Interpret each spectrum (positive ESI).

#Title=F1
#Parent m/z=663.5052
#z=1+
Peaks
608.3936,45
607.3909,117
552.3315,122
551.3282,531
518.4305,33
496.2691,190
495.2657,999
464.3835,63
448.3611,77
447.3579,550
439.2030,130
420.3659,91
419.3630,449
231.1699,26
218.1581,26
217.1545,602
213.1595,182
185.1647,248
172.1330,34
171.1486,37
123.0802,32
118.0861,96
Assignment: Not annotated. RT 509 s.

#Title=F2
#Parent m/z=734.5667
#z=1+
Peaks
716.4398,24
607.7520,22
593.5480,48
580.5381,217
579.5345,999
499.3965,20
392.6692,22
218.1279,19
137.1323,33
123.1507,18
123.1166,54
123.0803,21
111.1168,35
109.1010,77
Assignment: Ion formula C40H81NO8P+; adduct and structure open. Class: Glycerophospholipids. RT 511 s.
Peaks: 109.1010: C8H13+; 123.1166: C9H15+; 579.5345: C37H71O4+

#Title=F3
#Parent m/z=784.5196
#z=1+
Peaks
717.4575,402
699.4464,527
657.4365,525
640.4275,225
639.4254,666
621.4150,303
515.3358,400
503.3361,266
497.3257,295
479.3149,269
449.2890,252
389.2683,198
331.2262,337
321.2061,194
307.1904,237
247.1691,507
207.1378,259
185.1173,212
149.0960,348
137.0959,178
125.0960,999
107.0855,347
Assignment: Ion formula C42H74NO12+; adduct and structure open. RT 511 s.
Peaks: 107.0855: C8H11+; 125.0960: C8H13O+; 137.0959: C9H13O+; 149.0960: C10H13O+; 185.1173: C10H17O3+; 207.1378: C13H19O2+; 247.1691: C16H23O2+; 307.1904: C18H27O4+; 321.2061: C19H29O4+; 331.2262: C21H31O3+; 389.2683: C24H37O4+; 449.2890: C26H41O6+; 503.3361: C30H47O6+; 621.4150: C39H57O6+; 639.4254: C39H59O7+; 657.4365: C39H61O8+; 699.4464: C41H63O9+ loss of CH11NO3; 717.4575: C41H65O10+ loss of CH9NO2

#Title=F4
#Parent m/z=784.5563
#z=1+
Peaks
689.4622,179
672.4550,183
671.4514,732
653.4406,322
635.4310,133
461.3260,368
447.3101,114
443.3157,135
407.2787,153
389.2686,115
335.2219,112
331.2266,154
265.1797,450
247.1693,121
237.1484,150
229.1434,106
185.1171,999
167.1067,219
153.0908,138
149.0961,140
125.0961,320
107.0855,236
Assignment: Ion C43H78NO11+, likely [M+NH4]+ of C43H74O11; structure open. RT 516 s.
Peaks: 107.0855: C8H11+; 125.0961: C8H13O+; 149.0961: C10H13O+; 153.0908: C9H13O2+; 167.1067: C10H15O2+; 185.1171: C10H17O3+; 229.1434: C12H21O4+; 237.1484: C14H21O3+; 247.1693: C16H23O2+; 265.1797: C16H25O3+; 331.2266: C21H31O3+; 335.2219: C20H31O4+; 389.2686: C24H37O4+; 407.2787: C24H39O5+; 447.3101: C27H43O5+; 461.3260: C28H45O5+; 653.4406: C40H61O7+; 671.4514: C40H63O8+; 689.4622: C40H65O9+ loss of C3H13NO2

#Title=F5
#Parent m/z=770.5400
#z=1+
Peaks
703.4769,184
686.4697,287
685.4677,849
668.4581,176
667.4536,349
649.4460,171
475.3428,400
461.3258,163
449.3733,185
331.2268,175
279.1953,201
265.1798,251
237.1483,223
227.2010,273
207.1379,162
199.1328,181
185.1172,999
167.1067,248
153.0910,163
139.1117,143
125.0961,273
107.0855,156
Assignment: Ion C42H76NO11+, likely [M+NH4]+ of C42H72O11; structure open. RT 528 s.
Peaks: 107.0855: C8H11+; 125.0961: C8H13O+; 139.1117: C9H15O+; 153.0910: C9H13O2+; 167.1067: C10H15O2+; 185.1172: C10H17O3+; 199.1328: C11H19O3+; 207.1379: C13H19O2+; 227.2010: C14H27O2+; 237.1483: C14H21O3+; 265.1798: C16H25O3+; 279.1953: C17H27O3+; 331.2268: C21H31O3+; 461.3258: C28H45O5+; 475.3428: C29H47O5+; 685.4677: C41H65O8+ loss of CH11NO3; 703.4769: C41H67O9+ loss of CH9NO2

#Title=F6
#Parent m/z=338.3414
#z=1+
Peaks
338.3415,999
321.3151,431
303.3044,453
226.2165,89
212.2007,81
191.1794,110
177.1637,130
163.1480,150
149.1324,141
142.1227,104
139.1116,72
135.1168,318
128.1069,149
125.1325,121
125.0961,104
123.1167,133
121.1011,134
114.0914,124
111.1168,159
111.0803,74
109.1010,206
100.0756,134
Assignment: Level 3: C22H43NO | [M+H]+ | FA 22:1 amide or isomer. RT 547 s.
Peaks: 109.1010: C8H13+; 111.1168: C8H15+; 114.0914: C6H12NO+; 121.1011: C9H13+; 123.1167: C9H15+; 125.1325: C9H17+; 128.1069: C7H14NO+; 135.1168: C10H15+; 139.1116: C9H15O+; 142.1227: C8H16NO+; 149.1324: C11H17+; 163.1480: C12H19+; 177.1637: C13H21+; 212.2007: C13H26NO+; 226.2165: C14H28NO+; 303.3044: C22H39+ loss of H2O + NH3; 321.3151: C22H41O+ loss of NH3; 338.3415: C22H44NO+ (precursor)

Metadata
MS platform: Q Exactive
Study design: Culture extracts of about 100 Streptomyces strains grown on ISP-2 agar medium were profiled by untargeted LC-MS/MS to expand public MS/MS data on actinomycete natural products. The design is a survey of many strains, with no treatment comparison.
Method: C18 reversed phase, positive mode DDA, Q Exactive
Run type: pooled QC
Title: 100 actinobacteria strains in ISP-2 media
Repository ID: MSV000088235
